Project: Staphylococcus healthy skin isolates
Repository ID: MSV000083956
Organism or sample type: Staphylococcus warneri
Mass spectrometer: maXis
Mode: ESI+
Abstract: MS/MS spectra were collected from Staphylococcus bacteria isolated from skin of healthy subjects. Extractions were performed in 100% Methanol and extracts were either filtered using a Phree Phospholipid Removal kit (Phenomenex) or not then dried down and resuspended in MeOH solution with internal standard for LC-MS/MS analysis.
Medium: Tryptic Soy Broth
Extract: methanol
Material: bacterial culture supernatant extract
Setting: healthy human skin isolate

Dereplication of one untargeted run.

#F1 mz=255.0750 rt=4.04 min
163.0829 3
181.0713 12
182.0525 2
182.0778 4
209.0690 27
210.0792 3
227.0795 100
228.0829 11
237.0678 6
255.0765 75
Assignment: C14H11N2O3+; most likely C14H10N2O3 as [M+H]+. No structure assigned. Confidence 0.97.
Structure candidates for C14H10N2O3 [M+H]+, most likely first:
  15% 9H-Pyrido(3,4-b)indole-3-carboxylic acid, 1-acetyl-, CC(=O)c1nc(C(=O)O)cc2c1[nH]c1ccccc12
  10% O=C(O)c1cc2c([nH]c3ccccc32)c(C=CO)n1 (in silico)
  75% something else
Assigned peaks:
  255.0765 = C14H11N2O3+ (precursor)
  237.0678 = C14H9N2O2+ (loss of H2O)
  227.0795 = C13H11N2O2+ (loss of CO)
  209.0690 = C13H9N2O+ (loss of CH2O2)

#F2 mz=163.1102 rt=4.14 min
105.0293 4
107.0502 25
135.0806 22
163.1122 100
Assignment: The ion is C11H15O+. Confidence 1.00.
Structure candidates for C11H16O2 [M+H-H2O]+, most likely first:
  18% 1-(4-ethoxyphenyl)propan-1-ol, CCOc1ccc(C(O)CC)cc1
  82% something else
Assigned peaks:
  163.1122 = C11H15O+ (precursor)
  135.0806 = C9H11O+ (loss of C2H4)
  107.0502 = C7H7O+ (loss of C4H8)

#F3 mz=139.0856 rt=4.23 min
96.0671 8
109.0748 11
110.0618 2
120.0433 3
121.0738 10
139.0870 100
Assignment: C7H11N2O+; most likely C7H10N2O as [M+H]+. No structure assigned. Confidence 0.92.
Structure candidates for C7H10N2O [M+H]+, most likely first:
  37% 4,4a,5,8-tetrahydro-2H-pyrido[2,3-d][1,3]oxazine, C1=CNC2=NCOCC2C1
  8% 1-methyl-4-(oxiran-2-ylmethyl)imidazole, Cn1cnc(CC2CO2)c1
  7% [(2-methyl-3-pyridinyl)amino]methanol, Cc1ncccc1NCO
  4% 1-methyl-2-(oxiran-2-ylmethyl)imidazole, Cn1ccnc1CC1CO1
  44% something else
Assigned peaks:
  139.0870 = C7H11N2O+ (precursor)
  109.0748 = C6H9N2+ (loss of CH2O)

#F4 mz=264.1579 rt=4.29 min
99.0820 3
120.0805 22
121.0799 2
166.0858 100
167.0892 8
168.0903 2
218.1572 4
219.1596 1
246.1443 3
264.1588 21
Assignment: Formula C15H21NO3, ion [M+H]+. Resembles Phe-C6:0 (CCCCCC(=O)NC(Cc1ccccc1)C(=O)O) but not peak for peak; possibly an isomer.
Assigned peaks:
  264.1588 = C15H22NO3+ (precursor)
  166.0858 = C9H12NO2+ (loss of C6H10O)
  120.0805 = C8H10N+
  99.0820 = C6H11O+

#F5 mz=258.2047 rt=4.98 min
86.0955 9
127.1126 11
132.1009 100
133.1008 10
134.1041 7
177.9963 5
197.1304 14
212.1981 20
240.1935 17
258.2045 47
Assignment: C14H28NO3+; most likely C14H27NO3 as [M+H]+. No structure assigned. Confidence 0.96.
Assigned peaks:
  258.2045 = C14H28NO3+ (precursor)
  240.1935 = C14H26NO2+ (loss of H2O)
  212.1981 = C13H26NO+ (loss of CH2O2)
  133.1008 = C10H13+
  132.1009 = C6H14NO2+
  127.1126 = C8H15O+
  86.0955 = C5H12N+

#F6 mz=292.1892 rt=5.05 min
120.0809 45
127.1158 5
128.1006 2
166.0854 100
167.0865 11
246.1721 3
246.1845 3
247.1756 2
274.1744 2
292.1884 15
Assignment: Level 2: Phe-C8:0 | C17H25NO3 | [M+H]+ | CCCCCCCC(=O)NC(Cc1ccccc1)C(=O)O.
Assigned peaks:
  292.1884 = C17H26NO3+ (precursor)
  246.1845 = C16H24NO+ (loss of CH2O2)
  166.0854 = C9H12NO2+ from *NC(Cc1ccccc1)C(=O)O
  120.0809 = C8H10N+ phenylalanine immonium

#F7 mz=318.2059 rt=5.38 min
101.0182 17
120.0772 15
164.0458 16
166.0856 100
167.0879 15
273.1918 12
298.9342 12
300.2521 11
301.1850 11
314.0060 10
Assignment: The ion is C19H28NO3+. Class: Carboxylic acids and derivatives. Confidence 0.96.
Assigned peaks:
  166.0856 = C9H12NO2+

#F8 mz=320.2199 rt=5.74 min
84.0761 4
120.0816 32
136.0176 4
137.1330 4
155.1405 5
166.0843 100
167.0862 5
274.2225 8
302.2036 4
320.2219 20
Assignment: Tentative: Phe-C10:0 (C19H29NO3, [M+H]+), CCCCCCCCCC(=O)NC(Cc1ccccc1)C(=O)O, or a close isomer.
Assigned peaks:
  320.2219 = C19H30NO3+ (precursor)
  166.0843 = C9H12NO2+
  137.1330 = C10H17+
  120.0816 = C8H10N+

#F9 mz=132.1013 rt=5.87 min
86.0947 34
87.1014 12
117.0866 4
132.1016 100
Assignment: C6H14NO2+; most likely C6H13NO2 as [M+H]+. No structure assigned. Confidence 0.93.
Structure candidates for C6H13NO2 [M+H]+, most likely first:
  30% Isoleucine, CCC(C)C(N)C(=O)O
  5% Leucine, CC(C)CC(N)C(=O)O
  65% something else
Assigned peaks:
  132.1016 = C6H14NO2+ (precursor)
  86.0947 = C5H12N+ (loss of CH2O2)

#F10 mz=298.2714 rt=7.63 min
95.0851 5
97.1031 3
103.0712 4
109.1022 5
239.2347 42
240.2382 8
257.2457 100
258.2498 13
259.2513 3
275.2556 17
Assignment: The ion is C18H36NO2+. Confidence 0.95.
Assigned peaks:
  257.2457 = C16H33O2+ (loss of C2H3N)
  239.2347 = C16H31O+ (loss of C2H5NO)
  109.1022 = C8H13+
  95.0851 = C7H11+

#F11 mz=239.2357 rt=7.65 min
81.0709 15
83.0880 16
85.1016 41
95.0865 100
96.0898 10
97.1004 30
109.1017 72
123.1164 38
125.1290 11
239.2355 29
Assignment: The ion is C16H31O+. Confidence 1.00. May be an in-source fragment of F10.
Assigned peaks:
  239.2355 = C16H31O+ (precursor)
  123.1164 = C9H15+
  109.1017 = C8H13+
  97.1004 = C7H13+
  95.0865 = C7H11+
  85.1016 = C6H13+
  81.0709 = C6H9+

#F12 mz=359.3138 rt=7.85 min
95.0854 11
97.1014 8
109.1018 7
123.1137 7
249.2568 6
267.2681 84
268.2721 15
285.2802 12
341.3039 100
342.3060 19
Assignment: The ion is C21H43O4+. Confidence 1.00.
Assigned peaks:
  341.3039 = C21H41O3+ (loss of H2O)
  285.2802 = C18H37O2+ (loss of C3H6O2)
  267.2681 = C18H35O+ (loss of C3H8O3)
  249.2568 = C18H33+
  109.1018 = C8H13+
  97.1014 = C7H13+
  95.0854 = C7H11+
